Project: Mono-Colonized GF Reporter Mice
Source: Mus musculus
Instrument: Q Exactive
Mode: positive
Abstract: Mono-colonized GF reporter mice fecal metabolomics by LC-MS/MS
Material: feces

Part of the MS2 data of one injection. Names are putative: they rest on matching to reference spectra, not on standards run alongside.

{"spectrum_id": 1, "z": "1+", "rt_s": 159, "pepmass": 225.1122, "peak_mz": [90.977,91.054,100.112,107.086,111.044,117.070,119.086,120.089,121.101,125.060,133.101,137.096,147.081,149.096,161.096,165.091,167.107,179.107,180.110,189.091,207.102,209.117], "I": [0.171,0.125,0.064,0.060,0.071,0.063,1.000,0.095,0.077,0.067,0.241,0.318,0.092,0.082,0.337,0.397,0.072,0.420,0.061,0.073,0.050,0.048], "ion": ["","C7H7+ (C5H10O4 lost)","","C8H11+ (C4H6O4 lost)","C6H7O2+ (C6H10O2 lost)","C9H9+ (C3H8O4 lost)","C9H11+ (C3H6O4 lost)","","C9H13+ (C3H4O4 lost)","C7H9O2+ (C5H8O2 lost)","C10H13+ (C2H4O4 lost)","C9H13O+ (C3H4O3 lost)","C10H11O+ (C2H6O3 lost)","C10H13O+ (C2H4O3 lost)","C11H13O+ (CH2O2 + H2O lost)","C10H13O2+ (C2H4O2 lost)","C10H15O2+ (C2H2O2 lost)","C11H15O2+ (CH2O2 lost)","","C12H13O2+ (2 H2O lost)","C12H15O3+ (H2O lost)",""]}
Assignment: Composition C12H17O4+; not identified further. Confidence 1.00.

{"spectrum_id": 2, "z": "1+", "rt_s": 160, "pepmass": 260.1493, "peak_mz": [119.086,120.089,121.102,125.060,133.102,137.096,147.081,161.096,163.112,165.091,166.095,179.107,180.110,189.091,207.102,208.106,225.112,226.116,227.129,243.123], "I": [0.412,0.043,0.073,0.045,0.095,0.132,0.046,0.252,0.057,0.511,0.057,1.000,0.140,0.198,0.348,0.048,0.433,0.058,0.043,0.268], "ion": ["C9H11+ (C3H11NO5 lost)","","C9H13+ (C3H9NO5 lost)","C7H9O2+ (C5H13NO3 lost)","C10H13+ (C2H9NO5 lost)","C9H13O+ (C3H9NO4 lost)","C10H11O+ (C2H11NO4 lost)","C11H13O+ (CH9NO4 lost)","C11H15O+ (CH7NO4 lost)","C10H13O2+ (C2H9NO3 lost)","","C11H15O2+ (CH7NO3 lost)","","C12H13O2+ (H9NO3 lost)","C12H15O3+ (2 H2O + NH3 lost)","","C12H17O4+ (H2O + NH3 lost)","","","C12H19O5+ (NH3 lost)"]}
Assignment: Composition C12H22NO5+; not identified further. Confidence 1.00.

{"spectrum_id": 3, "z": "1+", "rt_s": 166, "pepmass": 344.2068, "peak_mz": [60.081,74.097,84.081,85.029,86.096,95.086,98.060,109.101,116.071,132.102,137.097,144.066,147.081,165.091,239.128,240.131,245.128,257.150,259.128,285.134,303.155,344.207], "I": [0.245,0.097,0.166,0.686,0.172,0.683,0.141,0.134,0.119,0.179,0.185,0.157,0.089,0.181,0.474,0.083,0.095,0.215,0.099,0.116,0.111,1.000], "ion": ["C3H10N+","C4H12N+","C5H10N+","C4H5O2+","C5H12N+","C7H11+","C5H8NO+","C8H13+","C5H10NO2+","C6H14NO2+","C9H13O+","C6H10NO3+","C10H11O+ (C7H19NO5 lost)","C10H13O2+ (C7H17NO4 lost)","C13H19O4+ (C4H11NO2 lost)","","","","","C14H21O6+ (C3H9N lost)","","precursor"]}
Assignment: CAR 10:2;O2, C17H29NO6, [M+H]+; acylcarnitine by its class-specific fragments.

{"spectrum_id": 4, "z": "1+", "rt_s": 167, "pepmass": 438.2391, "peak_mz": [55.968,70.066,72.081,78.895,84.081,86.097,91.889,97.065,115.925,116.071,130.086,147.044,148.048,203.119,204.102,205.106,221.128,274.191,275.176,292.202,293.206,438.239], "I": [0.045,0.120,0.277,0.042,0.101,0.077,0.061,0.047,0.051,0.096,0.061,0.990,0.137,0.090,1.000,0.175,0.096,0.081,0.199,0.571,0.120,0.227], "ion": ["","","C4H10N+","","","","","","","","","C9H7O2+","","C12H15N2O+","C12H14NO2+","","C12H17N2O2+","C16H24N3O+ (C9H8O3 lost)","C16H23N2O2+ (C9H9NO2 lost)","C16H26N3O2+ (C9H6O2 lost)","","precursor"]}
Assignment: [M+H]+ of C25H31N3O4. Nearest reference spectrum Dicoumaroyl Spermidine, O=C(C=Cc1ccc(O)cc1)NCCCCNCCCNC(=O)C=Cc1ccc(O)cc1; the fit is partial, so an isomer is as likely. Belongs to Benzenoids > Benzene and substituted derivatives.

{"spectrum_id": 5, "z": "1+", "rt_s": 168, "pepmass": 218.1389, "peak_mz": [82.945,95.085,109.101,111.044,113.060,114.063,127.112,137.096,138.100,155.107,156.110,165.091,173.118,176.972,183.102,201.113,202.116], "I": [0.054,0.078,0.294,0.042,0.855,0.090,0.049,0.423,0.064,0.479,0.068,0.246,0.079,0.041,0.429,1.000,0.158], "ion": ["","C7H11+ (C3H9NO4 lost)","C8H13+ (C2H7NO4 lost)","C6H7O2+ (C4H13NO2 lost)","C6H9O2+ (C4H11NO2 lost)","","C8H15O+ (C2H5NO3 lost)","C9H13O+ (CH7NO3 lost)","","C9H15O2+ (CH5NO2 lost)","","C10H13O2+ (2 H2O + NH3 lost)","C9H17O3+ (CH3NO lost)","","C10H15O3+ (H2O + NH3 lost)","C10H17O4+ (NH3 lost)",""]}
Assignment: Composition C10H20NO4+; not identified further. Confidence 1.00.

{"spectrum_id": 6, "z": "1+", "rt_s": 171, "pepmass": 477.2705, "peak_mz": [70.065,74.060,84.044,84.081,86.097,101.071,116.071,120.081,121.085,187.145,188.148,196.077,215.139,250.082,255.945,263.139,273.203,281.024,307.803,317.186,327.797,362.208], "I": [0.158,0.072,0.063,0.140,0.147,0.073,0.724,0.699,0.103,1.000,0.111,0.070,0.457,0.069,0.072,0.688,0.084,0.076,0.077,0.082,0.087,0.101], "ion": ["C4H8N+","C3H8NO+","C4H6NO+","C5H10N+","C5H12N+","C4H9N2O+","C5H10NO2+","C8H10N+","","C9H19N2O2+","","","C10H19N2O3+","C11H12N3O4+","","C14H19N2O3+","","","","C18H25N2O3+ (C6H12N2O3 lost)","","C19H28N3O4+ (C5H9NO2 lost)"]}
Assignment: Ion C24H37N4O6+, likely [M+H]+ of C24H36N4O6; structure open. Likely class: Polypeptides. Confidence 0.98.
Possible structures for C24H36N4O6 [M+H]+ (probability): CCC(C)C(NC(=O)C(N)C(C)O)C(=O)NC(Cc1ccccc1)C(=O)N1CCCC1C(=O)O (in silico), p=0.19; CC(C)CC(NC(=O)C(N)C(C)O)C(=O)NC(Cc1ccccc1)C(=O)N1CCCC1C(=O)O (in silico), p=0.03; something else, p=0.78

{"spectrum_id": 7, "z": "1+", "rt_s": 173, "pepmass": 274.1650, "peak_mz": [101.060,109.065,111.044,111.081,113.060,123.081,147.117,151.112,165.128,169.123,175.112,183.138,193.123,194.126,203.107,211.133,221.117,222.120,239.128,240.132,257.139,274.165], "I": [0.433,0.243,0.493,0.675,0.694,0.083,0.177,0.240,0.087,0.124,0.304,0.079,0.861,0.077,0.148,0.426,0.583,0.081,1.000,0.162,0.329,0.138], "ion": ["C5H9O2+ (C8H15NO3 lost)","C7H9O+ (C6H15NO4 lost)","C6H7O2+ (C7H17NO3 lost)","C7H11O+ (C6H13NO4 lost)","C6H9O2+ (C7H15NO3 lost)","C8H11O+ (C5H13NO4 lost)","C11H15+ (C2H9NO5 lost)","C10H15O+ (C3H9NO4 lost)","C11H17O+ (C2H7NO4 lost)","C10H17O2+ (C3H7NO3 lost)","C12H15O+ (CH9NO4 lost)","C11H19O2+ (C2H5NO3 lost)","C12H17O2+ (CH7NO3 lost)","","C13H15O2+ (H9NO3 lost)","C12H19O3+ (CH5NO2 lost)","C13H17O3+ (2 H2O + NH3 lost)","","C13H19O4+ (H2O + NH3 lost)","","C13H21O5+ (NH3 lost)","precursor"]}
Assignment: Composition C13H24NO5+; not identified further. Confidence 1.00.

{"spectrum_id": 8, "z": "1+", "rt_s": 190, "pepmass": 228.2072, "peak_mz": [55.055,72.081,73.084,81.070,86.097,90.977,100.112,104.135,105.034,107.086,109.065,115.075,147.118,149.060,156.138,157.142,163.940,183.150,184.100,184.153,185.104,201.066], "I": [0.050,1.000,0.046,0.055,0.059,0.052,0.111,0.042,0.057,0.041,0.102,0.044,0.040,0.261,0.427,0.046,0.049,0.509,0.064,0.048,0.041,0.175], "ion": ["C4H7+ (C8H19N3O lost)","C4H10N+ (C8H16N2O lost)","","C6H9+ (C6H17N3O lost)","C5H12N+ (C7H14N2O lost)","","C6H14N+ (C6H12N2O lost)","","C7H5O+ (C5H21N3 lost)","C8H11+ (C4H15N3O lost)","C7H9O+ (C5H17N3 lost)","","","","C9H18NO+ (C3H8N2 lost)","","","C10H19N2O+ (C2H7N lost)","","","",""]}
Assignment: Composition C12H26N3O+; not identified further. Confidence 0.92.

{"spectrum_id": 9, "z": "1+", "rt_s": 194, "pepmass": 262.1651, "peak_mz": [67.055,90.977,99.081,101.060,109.101,111.044,113.060,121.101,127.076,135.117,145.101,153.128,163.112,173.096,181.123,182.126,191.107,192.111,209.117,216.102,227.128,228.131], "I": [0.068,0.063,0.209,0.069,0.156,0.300,0.099,0.063,0.154,0.078,0.086,0.143,0.469,0.072,0.497,0.064,0.732,0.096,0.371,0.072,1.000,0.155], "ion": ["C5H7+ (C7H17NO5 lost)","","C6H11O+ (C6H13NO4 lost)","C5H9O2+ (C7H15NO3 lost)","C8H13+ (C4H11NO5 lost)","C6H7O2+ (C6H17NO3 lost)","C6H9O2+ (C6H15NO3 lost)","C9H13+ (C3H11NO5 lost)","C7H11O2+ (C5H13NO3 lost)","C10H15+ (C2H9NO5 lost)","C11H13+ (CH11NO5 lost)","C10H17O+ (C2H7NO4 lost)","C11H15O+ (CH9NO4 lost)","C12H13O+ (H11NO4 lost)","C11H17O2+ (CH7NO3 lost)","","C12H15O2+ (H9NO3 lost)","","C12H17O3+ (2 H2O + NH3 lost)","","C12H19O4+ (H2O + NH3 lost)",""]}
Assignment: Ion C12H24NO5+, likely [M+NH4]+ of C12H20O5; structure open. Confidence 0.97.
Possible structures for C12H20O5 [M+NH4]+ (probability): 4-Oxododecanedioic acid, O=C(O)CCCCCCCC(=O)CCC(=O)O, p=0.30; 6-Oxododecanedioic acid, O=C(O)CCCCCC(=O)CCCCC(=O)O, p=0.04; something else, p=0.66

{"spectrum_id": 10, "z": "1+", "rt_s": 200, "pepmass": 113.1074, "peak_mz": [55.055,56.050,58.066,68.050,69.070,70.065,71.029,71.069,72.081,72.937,79.054,80.035,81.057,85.076,86.060,90.948,94.065,96.044,96.081,97.084,113.107], "I": [0.093,0.040,0.167,0.054,0.042,1.000,0.470,0.044,0.373,0.290,0.086,0.091,0.044,0.284,0.059,0.075,0.046,0.043,0.972,0.088,0.514], "ion": ["C4H7+ (C2H6N2 lost)","C3H6N+ (C3H7N lost)","C3H8N+ (C3H5N lost)","C4H6N+ (C2H7N lost)","C5H9+ (CH4N2 lost)","C4H8N+ (C2H5N lost)","","","C4H10N+ (C2H3N lost)","","","","","C4H9N2+ (C2H4 lost)","","","","","C6H10N+ (NH3 lost)","","precursor"]}
Assignment: Composition C6H13N2+; not identified further. Confidence 1.00.

{"spectrum_id": 11, "z": "1+", "rt_s": 202, "pepmass": 288.1805, "peak_mz": [81.070,90.977,95.086,97.065,99.044,105.070,107.086,109.101,119.086,121.101,123.117,147.117,165.128,166.131,183.138,193.123,207.138,217.122,220.935,229.143,235.133,253.143], "I": [0.142,0.768,0.118,0.093,0.106,0.151,0.167,0.125,0.109,0.118,0.200,0.889,1.000,0.137,0.196,0.263,0.118,0.130,0.299,0.574,0.268,0.360], "ion": ["C6H9+","","C7H11+ (C7H15NO5 lost)","C6H9O+ (C8H17NO4 lost)","C5H7O2+ (C9H19NO3 lost)","C8H9+ (C6H17NO5 lost)","C8H11+ (C6H15NO5 lost)","C8H13+ (C6H13NO5 lost)","C9H11+ (C5H15NO5 lost)","C9H13+ (C5H13NO5 lost)","C9H15+ (C5H11NO5 lost)","C11H15+ (C3H11NO5 lost)","C11H17O+ (C3H9NO4 lost)","","C11H19O2+ (C3H7NO3 lost)","C12H17O2+ (C2H9NO3 lost)","C13H19O2+ (CH7NO3 lost)","C14H17O2+ (H9NO3 lost)","","C12H21O4+ (C2H5NO lost)","C14H19O3+ (2 H2O + NH3 lost)","C14H21O4+ (H2O + NH3 lost)"]}
Assignment: Ion C14H26NO5+, likely [M+NH4]+ of C14H22O5; structure open. Confidence 0.96.

{"spectrum_id": 12, "z": "1+", "rt_s": 202, "pepmass": 441.2029, "peak_mz": [145.029,177.055,178.058,248.129,265.155,266.159], "I": [0.282,1.000,0.130,0.042,0.323,0.057], "ion": ["C9H5O2+","C10H9O3+","","C14H18NO3+ (C10H11NO3 lost)","C14H21N2O3+ (C10H8O3 lost)",""]}
Assignment: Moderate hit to Diferuloyl putrescine, COc1cc(C=CC(=O)NCCCCNC(=O)C=Cc2ccc(O)c(OC)c2)ccc1O; C24H28N2O6 as [M+H]+. The formula is firmer than the structure. Compound class: Phenols.

{"spectrum_id": 13, "z": "1+", "rt_s": 204, "pepmass": 489.3073, "peak_mz": [70.065,86.097,87.100,91.889,116.071,120.081,121.084,123.080,164.054,229.155,233.165,234.168,261.160,262.163], "I": [0.096,1.000,0.060,0.082,0.504,0.575,0.046,0.062,0.041,0.372,0.892,0.174,0.738,0.123], "ion": ["C4H8N+","C5H12N+","","","C5H10NO2+","C8H10N+","","C8H11O+","","C11H21N2O3+","C14H21N2O+","","C15H21N2O2+",""]}
Assignment: Ion C26H41N4O5+, likely [M+H]+ of C26H40N4O5; structure open. Likely class: Polypeptides. Confidence 0.97.

{"spectrum_id": 14, "z": "1+", "rt_s": 205, "pepmass": 258.1699, "peak_mz": [81.070,91.889,109.101,111.081,112.084,113.060,114.063,121.101,135.117,136.113,137.096,177.128,182.118,195.138,200.129,205.122,223.133,224.136,241.144,242.147], "I": [0.050,0.046,0.044,0.473,0.051,1.000,0.043,0.074,0.045,0.048,0.050,0.087,0.066,0.094,0.107,0.062,0.339,0.067,0.262,0.045], "ion": ["C6H9+ (C7H15NO4 lost)","","C8H13+ (C5H11NO4 lost)","C7H11O+ (C6H13NO3 lost)","","C6H9O2+ (C7H15NO2 lost)","","C9H13+ (C4H11NO4 lost)","C10H15+ (C3H9NO4 lost)","","C9H13O+ (C4H11NO3 lost)","C12H17O+ (CH7NO3 lost)","C10H16NO2+ (C3H8O2 lost)","C12H19O2+ (CH5NO2 lost)","C10H18NO3+ (C3H6O lost)","C13H17O2+ (2 H2O + NH3 lost)","C13H19O3+ (H2O + NH3 lost)","","C13H21O4+ (NH3 lost)",""]}
Assignment: Composition C13H24NO4+; not identified further. Likely class: Lactones. Confidence 1.00.

{"spectrum_id": 15, "z": "1+", "rt_s": 207, "pepmass": 306.1911, "peak_mz": [55.055,57.034,59.050,69.070,71.049,75.044,79.054,81.070,83.049,85.065,90.977,91.888,93.070,95.049,97.065,99.044,101.060,109.065,111.081,113.060,123.080,290.212], "I": [0.097,0.121,0.156,0.169,0.103,0.085,0.103,0.102,0.076,0.084,0.080,0.106,0.071,0.100,0.361,0.164,0.162,0.072,0.190,1.000,0.088,0.171], "ion": ["C4H7+","C3H5O+","C3H7O+","C5H9+","C4H7O+","C3H7O2+","C6H7+","C6H9+","C5H7O+","C5H9O+","","","C7H9+","C6H7O+","C6H9O+","C5H7O2+","C5H9O2+","C7H9O+ (C7H19NO5 lost)","C7H11O+ (C7H17NO5 lost)","C6H9O2+ (C8H19NO4 lost)","C8H11O+ (C6H17NO5 lost)",""]}
Assignment: Ion C14H28NO6+, likely [M+NH4]+ of C14H24O6; structure open. Confidence 0.94.

{"spectrum_id": 16, "z": "1+", "rt_s": 218, "pepmass": 191.1645, "peak_mz": [57.070,59.050,128.020], "I": [0.228,1.000,0.240], "ion": ["C4H9+ (C6H14O3 lost)","C3H7O+ (C7H16O2 lost)",""]}
Assignment: Ion C10H23O3+, likely [M+H]+ of C10H22O3; structure open. Likely class: Organooxygen compounds. Confidence 0.91.
Possible structures for C10H22O3 [M+H]+ (probability): 1-(1-butoxypropan-2-yloxy)propan-2-ol, CCCCOCC(C)OCC(C)O, p=0.27; 2-(2-butoxypropoxy)propan-1-ol, CCCCOC(C)COC(C)CO, p=0.05; 3-(3-butoxypropoxy)propan-1-ol, CCCCOCCCOCCCO (in silico), p=0.03; 1-(2-butoxypropoxy)propan-2-ol, CCCCOC(C)COCC(C)O, p=0.03; something else, p=0.62

{"spectrum_id": 17, "z": "1+", "rt_s": 218, "pepmass": 334.1862, "peak_mz": [55.055,57.034,59.050,69.070,73.065,79.054,81.070,93.070,95.086,97.065,98.068,99.044,101.060,109.065,111.044,111.081,113.060,115.076,123.081,131.071,149.060,169.086], "I": [0.187,0.204,0.211,0.214,0.150,0.165,0.179,0.113,0.205,1.000,0.101,0.257,0.454,0.257,0.123,0.203,0.609,0.217,0.308,0.190,0.215,0.216], "ion": ["C4H7+","C3H5O+","C3H7O+","C5H9+","C4H9O+","C6H7+","C6H9+","C7H9+","C7H11+","C6H9O+","","C5H7O2+","C5H9O2+","C7H9O+","C6H7O2+","C7H11O+","C6H9O2+","C6H11O2+","C8H11O+","C6H11O3+","C9H9O2+ (C6H19NO5 lost)","C9H13O3+ (C6H15NO4 lost)"]}
Assignment: Composition C15H28NO7+; not identified further. Confidence 0.97.

{"spectrum_id": 18, "z": "1+", "rt_s": 228, "pepmass": 322.1859, "peak_mz": [53.039,55.055,57.034,59.050,67.055,69.034,71.049,72.057,73.065,75.044,83.049,85.065,93.070,95.049,95.086,97.065,99.044,101.060,111.081,112.084,113.060,123.081], "I": [0.103,0.425,1.000,0.213,0.249,0.522,0.258,0.102,0.267,0.206,0.355,0.284,0.280,0.167,0.632,0.249,0.810,0.179,0.871,0.093,0.542,0.107], "ion": ["C4H5+","C4H7+","C3H5O+","C3H7O+","C5H7+","C4H5O+","C4H7O+","","C4H9O+","C3H7O2+","C5H7O+","C5H9O+","C7H9+","C6H7O+","C7H11+","C6H9O+","C5H7O2+","C5H9O2+","C7H11O+","","C6H9O2+","C8H11O+ (C6H17NO6 lost)"]}
Assignment: Ion C14H28NO7+, likely [M+NH4]+ of C14H24O7; structure open. Confidence 0.96.
Possible structures for C14H24O7 [M+NH4]+ (probability): OCC(COCC1CO1)(COCC1CO1)COCC1CO1, p=0.07; 1,2,4-tris(oxiran-2-ylmethoxy)pentan-3-ol, CC(OCC1CO1)C(O)C(COCC1CO1)OCC1CO1, p=0.03; something else, p=0.90

{"spectrum_id": 19, "z": "1+", "rt_s": 228, "pepmass": 426.3213, "peak_mz": [145.102,159.117,199.148,213.164,227.143,245.154,319.242,337.253,355.263,356.267,373.274,374.277], "I": [0.059,0.060,0.040,0.061,0.054,0.055,0.042,0.064,1.000,0.285,0.320,0.091], "ion": ["C11H13+","C12H15+","C15H19+","C16H21+","C16H19O+ (C8H25NO4 lost)","","","C24H33O+ (H11NO4 lost)","C24H35O2+ (H9NO3 lost)","","C24H37O3+ (2 H2O + NH3 lost)",""]}
Assignment: [M+NH4]+ of cholic acid (C24H40O5); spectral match. CC(CCC(=O)O)C1CCC2C3C(O)CC4CC(O)CCC4(C)C3CC(O)C12C. Class: Lipids and lipid-like molecules > Steroids and steroid derivatives.

{"spectrum_id": 20, "z": "1+", "rt_s": 229, "pepmass": 333.2635, "peak_mz": [67.055,69.070,81.070,93.070,95.086,97.065,97.101,107.086,109.101,121.101,123.117,133.101,135.117,137.133,147.117,149.133,161.133,173.133,243.211,261.221,279.232,280.235], "I": [0.416,0.196,0.824,0.172,0.815,0.137,0.120,0.187,0.624,0.285,0.277,0.167,0.237,0.159,0.149,0.114,0.141,0.121,0.170,0.459,1.000,0.203], "ion": ["C5H7+","C5H9+","C6H9+","C7H9+","C7H11+","","C7H13+","C8H11+","C8H13+","C9H13+","C9H15+","C10H13+","C10H15+ (C8H22O5 lost)","C10H17+ (C8H20O5 lost)","C11H15+ (C7H22O5 lost)","C11H17+ (C7H20O5 lost)","C12H17+ (C6H20O5 lost)","C13H17+ (C5H20O5 lost)","C18H27+ (H10O5 lost)","C18H29O+ (H8O4 lost)","C18H31O2+ (3 H2O lost)",""]}
Assignment: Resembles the [M+H]+ spectrum of 13,14-dihydro Prostaglandin F1-alpha (CCCCCC(O)CCC1C(O)CC(O)C1CCCCCCC(=O)O, m/z 359.2792); the precursor differs by -C2H2. (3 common, 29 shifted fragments) Formula C18H36O5, [M+H]+. Probably C2H2 fewer; the site is not known. The link is tentative.

{"spectrum_id": 21, "z": "1+", "rt_s": 229, "pepmass": 244.1907, "peak_mz": [81.070,83.086,95.086,97.065,97.101,107.086,121.101,163.148,173.133,180.175,181.159,198.186,208.170,226.180,227.184], "I": [0.130,0.086,0.092,0.041,0.060,0.073,0.076,0.147,0.047,0.257,0.063,0.050,0.132,1.000,0.149], "ion": ["C6H9+ (C7H17NO3 lost)","C6H11+ (C7H15NO3 lost)","C7H11+ (C6H15NO3 lost)","C6H9O+ (C7H17NO2 lost)","C7H13+ (C6H13NO3 lost)","C8H11+ (C5H15NO3 lost)","C9H13+ (C4H13NO3 lost)","C12H19+ (CH7NO3 lost)","C13H17+ (H9NO3 lost)","C12H22N+ (CH2O2 + H2O lost)","C12H21O+ (CH5NO2 lost)","C12H24NO+ (CH2O2 lost)","C13H22NO+ (2 H2O lost)","C13H24NO2+ (H2O lost)",""]}
Assignment: Ion C13H26NO3+, likely [M+H]+ of C13H25NO3; structure open. Likely class: Fatty Acyls. Confidence 0.98.
Possible structures for C13H25NO3 [M+H]+ (probability): 13-amino-13-oxotridecanoic acid, NC(=O)CCCCCCCCCCCC(=O)O (in silico), p=0.21; something else, p=0.79

{"spectrum_id": 22, "z": "1+", "rt_s": 230, "pepmass": 226.1801, "peak_mz": [55.055,57.070,67.055,69.070,81.070,83.086,90.977,93.070,95.086,97.101,100.112,107.086,109.101,121.101,163.148,173.133,180.175,181.159,208.170,209.154,209.165,226.180], "I": [0.175,0.108,0.128,0.191,0.351,0.292,0.400,0.171,0.248,0.221,0.467,0.247,0.132,0.212,0.264,0.114,0.797,0.110,0.296,0.200,0.108,1.000], "ion": ["C4H7+ (C9H17NO2 lost)","C4H9+ (C9H15NO2 lost)","C5H7+ (C8H17NO2 lost)","C5H9+ (C8H15NO2 lost)","C6H9+ (C7H15NO2 lost)","C6H11+ (C7H13NO2 lost)","","C7H9+ (C6H15NO2 lost)","C7H11+ (C6H13NO2 lost)","C7H13+ (C6H11NO2 lost)","C6H14N+ (C7H10O2 lost)","C8H11+ (C5H13NO2 lost)","C8H13+ (C5H11NO2 lost)","C9H13+ (C4H11NO2 lost)","C12H19+ (CH5NO2 lost)","C13H17+ (2 H2O + NH3 lost)","C12H22N+ (CH2O2 lost)","C12H21O+ (CH3NO lost)","C13H22NO+ (H2O lost)","C13H21O2+ (NH3 lost)","","precursor"]}
Assignment: Composition C13H24NO2+; not identified further. Confidence 1.00.
Possible structures (probability): 13-amino-13-oxotridecanoic acid, NC(=O)CCCCCCCCCCCC(=O)O as [M+H-H2O]+ (in silico), p=0.09; azacyclotetradecane-2,14-dione, O=C1CCCCCCCCCCCC(=O)N1 as [M+H]+, p=0.03; 12-(methylamino)-12-oxododecanoic acid, CNC(=O)CCCCCCCCCCC(=O)O as [M+H-H2O]+, p=0.03; something else, p=0.85

{"spectrum_id": 23, "z": "1+", "rt_s": 230, "pepmass": 395.2906, "peak_mz": [58.066,67.055,69.070,70.065,71.069,81.070,87.092,88.076,99.044,109.065,147.081,151.075,231.174,245.190,256.008,273.185,330.243,359.269,360.255,377.280,378.283,395.291], "I": [0.057,0.119,0.067,1.000,0.086,0.101,0.420,0.132,0.058,0.062,0.067,0.115,0.074,0.065,0.063,0.062,0.113,0.298,0.070,0.503,0.118,0.240], "ion": ["C3H8N+","C5H7+","C5H9+","C4H8N+","","C6H9+","C4H11N2+","C4H10NO+","C5H7O2+","C7H9O+","C10H11O+","C9H11O2+","","C17H25O+ (C5H14N2O3 lost)","","","C21H32NO2+ (CH7NO2 lost)","C22H35N2O2+ (2 H2O lost)","C22H34NO3+ (H2O + NH3 lost)","C22H37N2O3+ (H2O lost)","","precursor"]}
Assignment: Ion C22H39N2O4+, likely [M+H]+ of C22H38N2O4; structure open. Confidence 0.81.

{"spectrum_id": 24, "z": "1+", "rt_s": 233, "pepmass": 239.1278, "peak_mz": [59.050,60.081,73.029,83.086,89.060,95.086,100.112,105.034,106.037,109.065,117.091,121.102,123.081,124.959,147.068,163.075,163.112,163.967,164.079,189.003,198.223,216.951], "I": [0.772,0.046,0.066,0.060,0.190,0.090,0.176,1.000,0.074,0.073,0.042,0.050,0.159,0.045,0.086,0.773,0.065,0.046,0.069,0.042,0.051,0.059], "ion": ["C3H7O+ (C10H12O3 lost)","","C3H5O2+ (C10H14O2 lost)","C6H11+ (C7H8O4 lost)","C4H9O2+ (C9H10O2 lost)","C7H11+ (C6H8O4 lost)","","C7H5O+ (C6H14O3 lost)","","C7H9O+ (C6H10O3 lost)","C6H13O2+ (C7H6O2 lost)","C9H13+ (C4H6O4 lost)","C8H11O+ (C5H8O3 lost)","","","C10H11O2+ (C3H8O2 lost)","C11H15O+ (C2H4O3 lost)","","","","",""]}
Assignment: Ion C13H19O4+, likely [M+H]+ of C13H18O4; structure open. Confidence 0.94.
Possible structures for C13H18O4 [M+H]+ (probability): 2-[2-(2-methoxyethoxy)ethoxy]-1-phenylethanone, COCCOCCOCC(=O)c1ccccc1, p=0.14; 1-(2-hydroxypropoxy)propan-2-yl benzoate, CC(O)COCC(C)OC(=O)c1ccccc1, p=0.09; something else, p=0.77

{"spectrum_id": 25, "z": "1+", "rt_s": 236, "pepmass": 361.2851, "peak_mz": [67.055,72.081,81.070,90.977,95.086,109.101,123.117,135.081,147.081,151.076,161.096,163.075,175.076,175.112,227.180,245.190,255.175,273.185,290.212,344.258,345.262,361.285], "I": [0.280,1.000,0.324,0.129,0.073,0.097,0.093,0.080,0.232,0.165,0.089,0.165,0.189,0.090,0.111,0.214,0.095,0.195,0.139,0.594,0.147,0.888], "ion": ["C5H7+","C4H10N+","C6H9+","","C7H11+","C8H13+","C9H15+","C9H11O+","C10H11O+","C9H11O2+","C11H13O+","C10H11O2+ (C12H26N2 lost)","C11H11O2+ (C11H26N2 lost)","C12H15O+ (C10H22N2O lost)","C17H23+ (C5H14N2O2 lost)","C17H25O+ (C5H12N2O lost)","","C18H25O2+ (C4H12N2 lost)","C18H28NO2+ (C4H9N lost)","C22H34NO2+ (NH3 lost)","","precursor"]}
Assignment: Composition C22H37N2O2+; not identified further. Confidence 0.99.
